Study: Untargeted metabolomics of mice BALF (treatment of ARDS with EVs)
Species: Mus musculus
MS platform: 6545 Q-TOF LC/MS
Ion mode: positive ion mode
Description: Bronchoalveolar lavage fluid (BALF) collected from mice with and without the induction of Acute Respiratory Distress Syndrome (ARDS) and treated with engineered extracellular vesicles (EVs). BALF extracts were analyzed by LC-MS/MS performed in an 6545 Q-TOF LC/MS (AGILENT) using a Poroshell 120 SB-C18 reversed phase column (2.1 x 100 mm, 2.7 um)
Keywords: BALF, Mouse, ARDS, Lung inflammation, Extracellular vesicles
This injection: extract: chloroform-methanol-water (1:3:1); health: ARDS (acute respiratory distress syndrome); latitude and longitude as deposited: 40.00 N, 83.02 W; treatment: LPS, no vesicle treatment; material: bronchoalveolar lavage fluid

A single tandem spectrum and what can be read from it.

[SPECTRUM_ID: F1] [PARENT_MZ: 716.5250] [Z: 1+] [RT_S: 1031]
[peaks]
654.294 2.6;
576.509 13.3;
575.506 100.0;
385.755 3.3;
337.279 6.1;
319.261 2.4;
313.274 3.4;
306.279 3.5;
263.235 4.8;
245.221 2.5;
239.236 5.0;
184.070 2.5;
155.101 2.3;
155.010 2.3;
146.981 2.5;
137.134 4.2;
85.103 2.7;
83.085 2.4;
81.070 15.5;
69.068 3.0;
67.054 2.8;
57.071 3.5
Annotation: Composition C39H75NO8P+; not identified further. Likely class: Glycerophospholipids.
Peak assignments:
m/z 81.070 C6H9+
m/z 137.134 C10H17+
m/z 239.236 C16H31O+
m/z 263.235 C18H31O+
m/z 575.506 C37H67O4+
